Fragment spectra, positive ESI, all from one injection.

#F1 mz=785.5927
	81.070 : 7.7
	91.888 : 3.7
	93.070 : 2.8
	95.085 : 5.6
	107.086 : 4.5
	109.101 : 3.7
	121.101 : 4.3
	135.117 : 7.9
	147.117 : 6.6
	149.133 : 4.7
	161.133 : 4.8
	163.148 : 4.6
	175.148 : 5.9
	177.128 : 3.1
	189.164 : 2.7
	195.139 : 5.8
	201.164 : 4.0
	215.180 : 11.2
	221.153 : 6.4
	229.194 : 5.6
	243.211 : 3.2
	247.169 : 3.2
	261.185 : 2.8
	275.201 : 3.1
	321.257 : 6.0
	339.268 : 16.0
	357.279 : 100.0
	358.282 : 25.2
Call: Composition C48H81O8+; not identified further. (p = 1.00). Observed at 5.0 min.
Candidates for C24H40O4 [2M+H]+, with the chance of each: Deoxycholic acid, CC(CCC(=O)O)C1CCC2C3CCC4CC(O)CCC4(C)C3CC(O)C12C (0.30); ChenoDeoxyCholic acid, CC(CCC(=O)O)C1CCC2C3C(O)CC4CC(O)CCC4(C)C3CCC12C (0.13); Hyodeoxycholic acid, CC(CCC(=O)O)C1CCC2C3CC(O)C4CC(O)CCC4(C)C3CCC12C (0.05); CC(CCC(=O)O)C1CCC2C3CCC4CC(O)CCC4(C)C3C(O)CC12C (0.04); 1beta,3alpha-Dihydroxy-5beta-cholan-24-oic Acid, CC(CCC(=O)O)C1CCC2C3CCC4CC(O)CC(O)C4(C)C3CCC12C (0.03); something else (0.45)
Peak formulas, by exact mass: 81.070: C6H9+; 95.085: C7H11+; 107.086: C8H11+; 121.101: C9H13+; 135.117: C10H15+; 147.117: C11H15+; 149.133: C11H17+; 161.133: C12H17+; 163.148: C12H19+; 175.148: C13H19+; 195.139: C12H19O2+; 201.164: C15H21+; 215.180: C16H23+; 221.153: C14H21O2+; 229.194: C17H25+; 339.268: C24H35O+; 357.279: C24H37O2+

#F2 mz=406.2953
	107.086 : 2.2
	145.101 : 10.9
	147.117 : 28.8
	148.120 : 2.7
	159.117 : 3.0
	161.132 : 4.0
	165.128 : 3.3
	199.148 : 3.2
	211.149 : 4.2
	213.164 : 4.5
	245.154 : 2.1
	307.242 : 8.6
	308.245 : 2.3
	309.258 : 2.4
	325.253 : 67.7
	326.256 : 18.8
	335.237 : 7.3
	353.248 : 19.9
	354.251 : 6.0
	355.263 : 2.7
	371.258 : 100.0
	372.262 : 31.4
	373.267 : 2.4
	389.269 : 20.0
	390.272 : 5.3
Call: C24H40NO4+; most likely C24H36O4 as [M+NH4]+. No structure assigned. Likely class: Steroids and steroid derivatives. (p = 0.98). Observed at 4.8 min.
Candidates for C24H36O4 [M+NH4]+, with the chance of each: 3,12-Diketocholanic acid, CC(CCC(=O)O)C1CCC2C3CCC4CC(=O)CCC4(C)C3CC(=O)C12C (0.45); 3,7-Diketocholanic acid, CC(CCC(=O)O)C1CCC2C3C(=O)CC4CC(=O)CCC4(C)C3CCC12C (0.07); something else (0.48)
Peak formulas, by exact mass: 145.101: C11H13+; 147.117: C11H15+; 161.132: C12H17+; 211.149: C16H19+; 213.164: C16H21+; 307.242: C23H31+ (CH9NO4 lost); 325.253: C23H33O+ (CH7NO3 lost); 335.237: C24H31O+ (H9NO3 lost); 353.248: C24H33O2+ (2 H2O + NH3 lost); 371.258: C24H35O3+ (H2O + NH3 lost); 389.269: C24H37O4+ (NH3 lost)

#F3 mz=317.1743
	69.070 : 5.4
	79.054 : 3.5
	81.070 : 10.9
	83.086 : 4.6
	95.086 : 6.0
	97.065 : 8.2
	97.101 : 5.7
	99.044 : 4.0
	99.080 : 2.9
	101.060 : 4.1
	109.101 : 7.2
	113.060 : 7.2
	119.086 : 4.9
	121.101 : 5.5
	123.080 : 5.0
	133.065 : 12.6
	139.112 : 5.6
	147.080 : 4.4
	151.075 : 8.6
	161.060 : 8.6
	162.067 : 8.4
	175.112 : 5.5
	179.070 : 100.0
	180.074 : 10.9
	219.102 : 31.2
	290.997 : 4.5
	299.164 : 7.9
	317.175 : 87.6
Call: Composition C19H25O4+; not identified further. (p = 0.99). Observed at 4.6 min.
Peak formulas, by exact mass: 69.070: C5H9+; 81.070: C6H9+; 83.086: C6H11+; 95.086: C7H11+; 97.065: C6H9O+; 97.101: C7H13+; 99.044: C5H7O2+; 101.060: C5H9O2+; 109.101: C8H13+; 113.060: C6H9O2+; 119.086: C9H11+; 121.101: C9H13+; 123.080: C8H11O+; 133.065: C9H9O+; 139.112: C9H15O+; 147.080: C10H11O+; 151.075: C9H11O2+; 161.060: C10H9O2+; 175.112: C12H15O+; 179.070: C10H11O3+; 219.102: C13H15O3+ (C6H10O lost); 299.164: C19H23O3+ (H2O lost); 317.175: precursor

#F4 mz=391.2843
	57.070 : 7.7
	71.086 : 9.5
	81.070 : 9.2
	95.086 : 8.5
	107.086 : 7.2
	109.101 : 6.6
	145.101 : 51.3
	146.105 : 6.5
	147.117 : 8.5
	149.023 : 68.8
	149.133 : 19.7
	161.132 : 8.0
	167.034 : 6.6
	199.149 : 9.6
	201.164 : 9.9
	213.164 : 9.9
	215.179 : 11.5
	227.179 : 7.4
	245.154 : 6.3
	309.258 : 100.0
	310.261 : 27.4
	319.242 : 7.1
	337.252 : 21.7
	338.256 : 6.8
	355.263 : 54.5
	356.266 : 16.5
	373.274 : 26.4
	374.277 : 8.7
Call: Level 2: 12-Ketolithocholic acid | C24H38O4 | [M+H]+ | C(=O)(O)CCC(C)C1CCC2C3CCC4CC(O)CCC4(C)C3CC(=O)C12C. Observed at 4.7 min.
Peak formulas, by exact mass: 81.070: C6H9+; 95.086: C7H11+; 107.086: C8H11+; 109.101: C8H13+; 145.101: C11H13+; 147.117: C11H15+; 149.133: C11H17+; 161.132: C12H17+; 199.149: C15H19+; 201.164: C15H21+; 213.164: C16H21+; 215.179: C16H23+; 227.179: C17H23+; 245.154: C16H21O2+; 309.258: C23H33+ (CH6O4 lost); 319.242: C24H31+ (H8O4 lost); 337.252: C24H33O+ (3 H2O lost); 355.263: C24H35O2+ (2 H2O lost); 373.274: C24H37O3+ (H2O lost)

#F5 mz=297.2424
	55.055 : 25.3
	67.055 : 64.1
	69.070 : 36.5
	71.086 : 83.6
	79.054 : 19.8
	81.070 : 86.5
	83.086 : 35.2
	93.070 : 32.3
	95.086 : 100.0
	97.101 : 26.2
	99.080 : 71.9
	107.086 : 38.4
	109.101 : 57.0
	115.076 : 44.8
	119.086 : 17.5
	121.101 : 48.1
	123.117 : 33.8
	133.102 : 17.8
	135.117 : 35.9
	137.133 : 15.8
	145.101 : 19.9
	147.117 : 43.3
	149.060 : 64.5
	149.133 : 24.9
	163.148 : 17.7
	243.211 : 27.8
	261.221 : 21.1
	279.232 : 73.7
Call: Composition C18H33O3+; not identified further. (p = 1.00). Observed at 4.8 min.
Peak formulas, by exact mass: 55.055: C4H7+; 67.055: C5H7+; 69.070: C5H9+; 71.086: C5H11+; 79.054: C6H7+; 81.070: C6H9+; 83.086: C6H11+; 93.070: C7H9+; 95.086: C7H11+; 97.101: C7H13+; 99.080: C6H11O+; 107.086: C8H11+; 109.101: C8H13+; 115.076: C6H11O2+; 119.086: C9H11+; 121.101: C9H13+; 123.117: C9H15+; 133.102: C10H13+; 135.117: C10H15+; 137.133: C10H17+; 145.101: C11H13+; 147.117: C11H15+; 149.133: C11H17+; 163.148: C12H19+; 243.211: C18H27+ (3 H2O lost); 261.221: C18H29O+ (2 H2O lost); 279.232: C18H31O2+ (H2O lost)

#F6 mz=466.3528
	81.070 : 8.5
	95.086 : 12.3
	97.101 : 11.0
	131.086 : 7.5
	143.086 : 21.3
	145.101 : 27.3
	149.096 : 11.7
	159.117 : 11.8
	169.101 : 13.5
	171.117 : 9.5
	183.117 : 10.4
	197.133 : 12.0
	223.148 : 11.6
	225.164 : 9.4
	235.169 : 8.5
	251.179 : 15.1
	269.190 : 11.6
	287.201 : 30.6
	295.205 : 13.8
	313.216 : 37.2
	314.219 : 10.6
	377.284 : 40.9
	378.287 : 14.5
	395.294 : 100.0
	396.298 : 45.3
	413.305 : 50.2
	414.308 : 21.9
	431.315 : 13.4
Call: C27H48NO5+; most likely C27H44O5 as [M+NH4]+. No structure assigned. (p = 0.97). Observed at 4.7 min.
Candidates for C27H44O5 [M+NH4]+, with the chance of each: 3alpha,12alpha-Dihydroxy-7-oxo-5beta-cholestan-26-oic acid, CC(CCCC(C)C1CCC2C3C(=O)CC4CC(O)CCC4(C)C3CC(O)C12C)C(=O)O (0.15); CC1(C)CCC(C(C)(O)C2CCC3(O)C4=CCC5CC(O)C(O)CC5(C)C4CCC23C)O1 (0.04); something else (0.81)
Peak formulas, by exact mass: 81.070: C6H9+; 95.086: C7H11+; 97.101: C7H13+; 131.086: C10H11+; 143.086: C11H11+; 145.101: C11H13+; 149.096: C10H13O+; 159.117: C12H15+; 169.101: C13H13+; 171.117: C13H15+; 183.117: C14H15+; 197.133: C15H17+; 223.148: C17H19+; 225.164: C17H21+; 235.169: C15H23O2+; 251.179: C19H23+; 377.284: C27H37O+ (H11NO4 lost); 395.294: C27H39O2+ (H9NO3 lost); 413.305: C27H41O3+ (2 H2O + NH3 lost); 431.315: C27H43O4+ (H2O + NH3 lost)

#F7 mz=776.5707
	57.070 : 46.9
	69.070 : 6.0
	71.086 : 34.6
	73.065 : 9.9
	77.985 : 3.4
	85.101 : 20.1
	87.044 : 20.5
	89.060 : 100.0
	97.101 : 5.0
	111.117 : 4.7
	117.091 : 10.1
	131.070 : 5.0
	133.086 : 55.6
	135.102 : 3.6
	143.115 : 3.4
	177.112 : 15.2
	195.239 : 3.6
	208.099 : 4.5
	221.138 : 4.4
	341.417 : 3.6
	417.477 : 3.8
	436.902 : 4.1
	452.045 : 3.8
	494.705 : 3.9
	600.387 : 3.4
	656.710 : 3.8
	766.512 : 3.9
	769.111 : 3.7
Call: C38H82NO14+; most likely C38H78O14 as [M+NH4]+. No structure assigned. (p = 0.91). Observed at 5.6 min.
Candidates for C38H78O14 [M+NH4]+, with the chance of each: CCCCCCCCCCCCOCCOCCOCCOCCOCCOCCOCCOCCOCCOCCOCCOCCOCCO (0.47); something else (0.53)
Peak formulas, by exact mass: 57.070: C4H9+; 69.070: C5H9+; 71.086: C5H11+; 73.065: C4H9O+; 85.101: C6H13+; 87.044: C4H7O2+; 89.060: C4H9O2+; 97.101: C7H13+; 111.117: C8H15+; 117.091: C6H13O2+; 131.070: C6H11O3+; 133.086: C6H13O3+; 177.112: C8H17O4+; 221.138: C10H21O5+

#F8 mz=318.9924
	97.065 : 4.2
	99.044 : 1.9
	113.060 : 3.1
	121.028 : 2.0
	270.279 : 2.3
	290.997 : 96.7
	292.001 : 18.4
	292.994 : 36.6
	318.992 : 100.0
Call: Not annotated. Observed at 4.7 min.

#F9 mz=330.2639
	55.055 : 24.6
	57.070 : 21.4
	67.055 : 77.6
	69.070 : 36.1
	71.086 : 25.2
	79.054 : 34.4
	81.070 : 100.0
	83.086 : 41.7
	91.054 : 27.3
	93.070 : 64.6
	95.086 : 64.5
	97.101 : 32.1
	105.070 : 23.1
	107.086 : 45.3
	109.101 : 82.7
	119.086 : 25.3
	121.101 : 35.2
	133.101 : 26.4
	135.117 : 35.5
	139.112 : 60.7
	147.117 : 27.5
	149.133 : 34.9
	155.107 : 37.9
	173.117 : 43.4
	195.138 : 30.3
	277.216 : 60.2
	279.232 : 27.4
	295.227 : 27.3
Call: Composition C18H36NO4+; not identified further. (p = 1.00). Observed at 4.8 min.
Peak formulas, by exact mass: 55.055: C4H7+; 57.070: C4H9+; 67.055: C5H7+; 69.070: C5H9+; 71.086: C5H11+; 79.054: C6H7+; 81.070: C6H9+; 83.086: C6H11+; 91.054: C7H7+; 93.070: C7H9+; 95.086: C7H11+; 97.101: C7H13+; 105.070: C8H9+; 107.086: C8H11+; 109.101: C8H13+; 119.086: C9H11+; 121.101: C9H13+; 133.101: C10H13+; 135.117: C10H15+; 139.112: C9H15O+; 147.117: C11H15+; 149.133: C11H17+; 155.107: C9H15O2+; 173.117: C9H17O3+; 277.216: C18H29O2+ (2 H2O + NH3 lost); 295.227: C18H31O3+ (H2O + NH3 lost)

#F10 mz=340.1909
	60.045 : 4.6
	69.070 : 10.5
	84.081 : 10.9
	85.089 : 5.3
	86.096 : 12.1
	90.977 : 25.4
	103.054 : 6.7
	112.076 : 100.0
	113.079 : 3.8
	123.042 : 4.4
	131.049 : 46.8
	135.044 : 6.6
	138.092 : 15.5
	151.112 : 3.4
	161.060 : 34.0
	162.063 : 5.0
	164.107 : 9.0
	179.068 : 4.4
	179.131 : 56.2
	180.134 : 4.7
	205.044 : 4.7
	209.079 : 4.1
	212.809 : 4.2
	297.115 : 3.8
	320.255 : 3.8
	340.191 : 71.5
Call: Composition C21H26NO3+; not identified further. (p = 0.99). Observed at 5.4 min.
Peak formulas, by exact mass: 60.045: C2H6NO+; 69.070: C5H9+; 84.081: C5H10N+; 86.096: C5H12N+; 103.054: C8H7+; 112.076: C6H10NO+; 131.049: C9H7O+; 135.044: C8H7O2+; 138.092: C8H12NO+; 161.060: C10H9O2+; 164.107: C10H14NO+; 179.131: C11H17NO+•; 340.191: precursor

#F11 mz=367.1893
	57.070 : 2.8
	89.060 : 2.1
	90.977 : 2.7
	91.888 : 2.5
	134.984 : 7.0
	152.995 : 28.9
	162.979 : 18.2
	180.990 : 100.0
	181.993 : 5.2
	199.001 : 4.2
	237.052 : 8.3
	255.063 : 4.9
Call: C16H32O7P+; most likely C16H31O7P as [M+H]+. No structure assigned. Likely class: Organic phosphonic acids and derivatives. (p = 0.94). Observed at 4.8 min.
Candidates for C16H31O7P [M+H]+, with the chance of each: CCCCOC(=O)CC(C(=O)O)P(=O)(OCCCC)OCCCC (in silico) (0.07); CCCCOC(=O)CC(C(=O)OCCCC)P(=O)(OCC)OCC (in silico) (0.05); something else (0.88)
Peak formulas, by exact mass: 134.984: C3H4O4P+; 152.995: C3H6O5P+; 162.979: C4H4O5P+; 180.990: C4H6O6P+; 199.001: C4H8O7P+; 237.052: C8H14O6P+; 255.063: C8H16O7P+

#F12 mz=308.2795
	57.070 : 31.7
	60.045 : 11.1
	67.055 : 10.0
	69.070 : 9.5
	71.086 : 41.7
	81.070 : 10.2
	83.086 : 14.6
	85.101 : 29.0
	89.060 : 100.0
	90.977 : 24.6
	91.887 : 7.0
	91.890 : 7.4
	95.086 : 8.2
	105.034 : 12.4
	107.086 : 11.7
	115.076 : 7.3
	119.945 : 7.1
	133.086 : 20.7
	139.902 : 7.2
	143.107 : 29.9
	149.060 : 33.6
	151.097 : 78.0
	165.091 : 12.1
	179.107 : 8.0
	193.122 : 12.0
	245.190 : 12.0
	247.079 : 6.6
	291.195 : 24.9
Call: C16H38NO4+; most likely C16H34O4 as [M+NH4]+. No structure assigned. (p = 0.96). Observed at 5.4 min.
Candidates for C16H34O4 [M+NH4]+, with the chance of each: 2-[2-(2-decoxyethoxy)ethoxy]ethanol, CCCCCCCCCCOCCOCCOCCO (0.24); 2-[2-[2-(8-methylnonoxy)ethoxy]ethoxy]ethanol, CC(C)CCCCCCCOCCOCCOCCO (0.03); something else (0.73)
Peak formulas, by exact mass: 57.070: C4H9+; 67.055: C5H7+; 69.070: C5H9+; 71.086: C5H11+; 81.070: C6H9+; 83.086: C6H11+; 85.101: C6H13+; 95.086: C7H11+; 107.086: C8H11+; 115.076: C6H11O2+; 143.107: C8H15O2+; 151.097: C6H15O4+

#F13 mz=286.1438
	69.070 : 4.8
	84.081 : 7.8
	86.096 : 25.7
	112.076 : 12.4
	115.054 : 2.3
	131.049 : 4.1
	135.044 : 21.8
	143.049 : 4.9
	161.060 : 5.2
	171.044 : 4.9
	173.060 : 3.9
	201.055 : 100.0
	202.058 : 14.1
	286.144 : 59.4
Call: Putatively Piperine (C17H19NO3, [M+H]+): O=C(C=CC=Cc1ccc2c(c1)OCO2)N1CCCCC1. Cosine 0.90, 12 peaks. Observed at 4.6 min.
Peak formulas, by exact mass: 69.070: C5H9+; 84.081: C5H10N+ tetrahydropyridinium (piperidine type); 86.096: C5H12N+ (*N1CCCCC1); 112.076: C6H10NO+ (*C(=O)N1CCCCC1); 115.054: C9H7+; 135.044: C8H7O2+; 143.049: C10H7O+; 171.044: C11H7O2+; 173.060: C11H9O2+ (*C=CC=Cc1ccc2c(c1)OCO2); 201.055: C12H9O3+ (*C(=O)C=CC=Cc1ccc2c(c1)OCO2); 286.144: precursor

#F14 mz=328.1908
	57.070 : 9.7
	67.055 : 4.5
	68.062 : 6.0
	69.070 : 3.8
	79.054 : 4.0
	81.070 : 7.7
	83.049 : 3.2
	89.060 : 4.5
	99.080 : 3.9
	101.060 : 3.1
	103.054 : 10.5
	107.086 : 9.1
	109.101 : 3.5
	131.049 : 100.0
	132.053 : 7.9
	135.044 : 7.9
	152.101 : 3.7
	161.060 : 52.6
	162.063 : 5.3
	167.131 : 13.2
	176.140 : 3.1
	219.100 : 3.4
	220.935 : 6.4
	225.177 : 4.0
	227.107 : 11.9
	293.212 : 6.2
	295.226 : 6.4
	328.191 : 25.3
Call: Composition C20H26NO3+; not identified further. (p = 1.00). Observed at 5.2 min.
Peak formulas, by exact mass: 57.070: C4H9+; 67.055: C5H7+; 79.054: C6H7+; 81.070: C6H9+; 103.054: C8H7+; 107.086: C8H11+; 131.049: C9H7O+; 135.044: C8H7O2+; 161.060: C10H9O2+; 227.107: C15H15O2+; 328.191: precursor

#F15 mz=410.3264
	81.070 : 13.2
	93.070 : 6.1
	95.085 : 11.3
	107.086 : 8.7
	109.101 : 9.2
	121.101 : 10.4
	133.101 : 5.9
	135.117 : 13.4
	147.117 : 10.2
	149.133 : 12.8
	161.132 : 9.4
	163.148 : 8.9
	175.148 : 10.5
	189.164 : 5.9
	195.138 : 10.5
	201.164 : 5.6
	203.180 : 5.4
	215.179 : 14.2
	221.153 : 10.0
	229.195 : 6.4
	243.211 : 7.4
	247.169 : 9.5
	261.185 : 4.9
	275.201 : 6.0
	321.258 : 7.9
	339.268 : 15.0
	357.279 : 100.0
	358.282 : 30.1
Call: C24H40O4, seen as [M+NH4]+. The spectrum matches Deoxycholic acid, CC(CCC(=O)O)C1CCC2C3CCC4CC(O)CCC4(C)C3CC(O)C12C (MSI level 2). Alternative with the same formula: ChenoDeoxyCholic acid (CC(CCC(=O)O)C1CCC2C3C(O)CC4CC(O)CCC4(C)C3CCC12C). Observed at 4.9 min.
Peak formulas, by exact mass: 81.070: C6H9+; 93.070: C7H9+; 95.085: C7H11+; 107.086: C8H11+; 109.101: C8H13+; 121.101: C9H13+; 133.101: C10H13+; 135.117: C10H15+; 147.117: C11H15+; 149.133: C11H17+; 161.132: C12H17+; 163.148: C12H19+; 175.148: C13H19+; 189.164: C14H21+; 195.138: C12H19O2+; 201.164: C15H21+; 215.179: C16H23+; 221.153: C14H21O2+; 321.258: C24H33+ (H11NO4 lost); 339.268: C24H35O+ (H9NO3 lost); 357.279: C24H37O2+ (2 H2O + NH3 lost)

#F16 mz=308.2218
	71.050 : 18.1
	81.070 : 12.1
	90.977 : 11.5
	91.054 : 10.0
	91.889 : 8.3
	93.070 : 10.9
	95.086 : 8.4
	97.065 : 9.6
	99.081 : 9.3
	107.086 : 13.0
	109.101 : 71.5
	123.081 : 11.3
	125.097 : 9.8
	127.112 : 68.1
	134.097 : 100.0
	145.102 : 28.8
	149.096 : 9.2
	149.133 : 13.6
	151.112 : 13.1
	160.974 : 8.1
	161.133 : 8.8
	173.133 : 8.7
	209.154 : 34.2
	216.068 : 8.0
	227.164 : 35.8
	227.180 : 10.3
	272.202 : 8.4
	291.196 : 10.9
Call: Composition C18H30NO3+; not identified further. (p = 0.99). Observed at 4.7 min.
Peak formulas, by exact mass: 71.050: C4H7O+; 81.070: C6H9+; 91.054: C7H7+; 93.070: C7H9+; 95.086: C7H11+; 97.065: C6H9O+; 99.081: C6H11O+; 107.086: C8H11+; 109.101: C8H13+; 123.081: C8H11O+; 125.097: C8H13O+; 127.112: C8H15O+; 134.097: C9H12N+; 145.102: C11H13+; 149.096: C10H13O+; 149.133: C11H17+; 151.112: C10H15O+; 161.133: C12H17+; 173.133: C13H17+; 209.154: C13H21O2+ (C5H9NO lost); 227.164: C13H23O3+ (C5H7N lost); 227.180: C17H23+ (CH7NO3 lost); 272.202: C18H26NO+ (2 H2O lost); 291.196: C18H27O3+ (NH3 lost)

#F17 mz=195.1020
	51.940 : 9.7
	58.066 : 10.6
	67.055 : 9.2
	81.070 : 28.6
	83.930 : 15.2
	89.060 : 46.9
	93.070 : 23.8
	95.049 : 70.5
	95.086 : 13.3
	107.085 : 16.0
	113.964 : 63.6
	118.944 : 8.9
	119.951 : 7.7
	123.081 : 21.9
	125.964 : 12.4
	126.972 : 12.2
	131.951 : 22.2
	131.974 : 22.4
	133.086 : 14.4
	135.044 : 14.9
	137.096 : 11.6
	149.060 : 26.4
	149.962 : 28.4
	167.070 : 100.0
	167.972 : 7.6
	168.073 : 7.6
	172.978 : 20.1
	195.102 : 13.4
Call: C11H15O3+; most likely C11H14O3 as [M+H]+. No structure assigned. (p = 0.94). Observed at 4.9 min.
Candidates for C11H14O3 [M+H]+, with the chance of each: Ethyl 4-ethoxybenzoate, CCOC(=O)c1ccc(OCC)cc1 (0.46); something else (0.54)
Peak formulas, by exact mass: 67.055: C5H7+; 81.070: C6H9+; 93.070: C7H9+; 95.049: C6H7O+; 95.086: C7H11+; 107.085: C8H11+ (C3H4O3 lost); 123.081: C8H11O+ (C3H4O2 lost); 135.044: C8H7O2+ (C3H8O lost); 137.096: C9H13O+ (C2H2O2 lost); 149.060: C9H9O2+ (C2H6O lost); 167.070: C9H11O3+ (C2H4 lost); 195.102: precursor

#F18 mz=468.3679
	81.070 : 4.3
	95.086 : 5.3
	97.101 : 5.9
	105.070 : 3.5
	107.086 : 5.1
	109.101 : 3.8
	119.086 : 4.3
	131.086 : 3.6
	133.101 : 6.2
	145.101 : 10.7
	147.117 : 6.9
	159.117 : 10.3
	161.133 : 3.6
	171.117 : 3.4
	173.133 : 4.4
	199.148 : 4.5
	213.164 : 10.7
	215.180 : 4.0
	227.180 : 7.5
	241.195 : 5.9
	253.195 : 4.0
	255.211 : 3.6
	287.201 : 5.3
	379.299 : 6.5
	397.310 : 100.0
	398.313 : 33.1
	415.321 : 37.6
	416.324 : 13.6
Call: C27H46O5, seen as [M+NH4]+. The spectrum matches trihydroxycholestanoic acid, CC(CCCC(C)C1CCC2C3C(O)CC4CC(O)CCC4(C)C3CC(O)C12C)C(=O)O (MSI level 2). Observed at 5.0 min.
Peak formulas, by exact mass: 81.070: C6H9+; 95.086: C7H11+; 97.101: C7H13+; 105.070: C8H9+; 107.086: C8H11+; 109.101: C8H13+; 119.086: C9H11+; 131.086: C10H11+; 133.101: C10H13+; 145.101: C11H13+; 147.117: C11H15+; 159.117: C12H15+; 161.133: C12H17+; 171.117: C13H15+; 173.133: C13H17+; 199.148: C15H19+; 213.164: C16H21+; 215.180: C16H23+; 227.180: C17H23+; 241.195: C18H25+; 253.195: C19H25+; 255.211: C19H27+; 379.299: C27H39O+ (H11NO4 lost); 397.310: C27H41O2+ (H9NO3 lost); 415.321: C27H43O3+ (2 H2O + NH3 lost)

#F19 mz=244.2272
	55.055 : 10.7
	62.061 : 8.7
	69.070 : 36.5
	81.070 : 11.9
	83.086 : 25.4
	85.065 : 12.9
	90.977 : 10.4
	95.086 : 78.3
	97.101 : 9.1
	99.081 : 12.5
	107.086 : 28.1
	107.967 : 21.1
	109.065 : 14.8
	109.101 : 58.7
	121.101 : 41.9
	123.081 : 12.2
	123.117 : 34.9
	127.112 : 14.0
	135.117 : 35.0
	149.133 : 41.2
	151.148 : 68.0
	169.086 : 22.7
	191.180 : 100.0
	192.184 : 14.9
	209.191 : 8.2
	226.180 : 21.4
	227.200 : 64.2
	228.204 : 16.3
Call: Composition C14H30NO2+; not identified further. (p = 1.00). Observed at 4.9 min.
Peak formulas, by exact mass: 55.055: C4H7+; 69.070: C5H9+; 81.070: C6H9+; 83.086: C6H11+; 85.065: C5H9O+; 95.086: C7H11+; 97.101: C7H13+; 99.081: C6H11O+; 107.086: C8H11+; 109.065: C7H9O+; 109.101: C8H13+; 121.101: C9H13+; 123.081: C8H11O+; 123.117: C9H15+; 127.112: C8H15O+; 149.133: C11H17+ (C3H13NO2 lost); 151.148: C11H19+ (C3H11NO2 lost); 191.180: C14H23+ (2 H2O + NH3 lost); 209.191: C14H25O+ (H2O + NH3 lost); 227.200: C14H27O2+ (NH3 lost)

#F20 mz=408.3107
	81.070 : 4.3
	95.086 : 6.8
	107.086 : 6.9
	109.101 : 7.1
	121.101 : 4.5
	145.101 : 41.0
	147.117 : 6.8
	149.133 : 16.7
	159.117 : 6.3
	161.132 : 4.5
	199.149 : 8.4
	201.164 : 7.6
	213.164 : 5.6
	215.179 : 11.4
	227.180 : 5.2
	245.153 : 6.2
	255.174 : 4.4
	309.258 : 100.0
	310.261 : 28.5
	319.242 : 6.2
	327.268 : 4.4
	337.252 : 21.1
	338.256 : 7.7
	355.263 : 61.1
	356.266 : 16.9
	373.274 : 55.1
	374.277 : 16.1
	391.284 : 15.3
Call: Level 3: C24H38O4 | [M+NH4]+ | 12-Ketolithocholic acid or isomer | CC(CCC(=O)O)C1CCC2C3CCC4CC(O)CCC4(C)C3CC(=O)C12C. Observed at 4.7 min.
Peak formulas, by exact mass: 81.070: C6H9+; 95.086: C7H11+; 107.086: C8H11+; 109.101: C8H13+; 121.101: C9H13+; 145.101: C11H13+; 147.117: C11H15+; 149.133: C11H17+; 159.117: C12H15+; 161.132: C12H17+; 199.149: C15H19+; 201.164: C15H21+; 213.164: C16H21+; 215.179: C16H23+; 309.258: C23H33+ (CH9NO4 lost); 337.252: C24H33O+ (H9NO3 lost); 355.263: C24H35O2+ (2 H2O + NH3 lost); 373.274: C24H37O3+ (H2O + NH3 lost); 391.284: C24H39O4+ (NH3 lost)
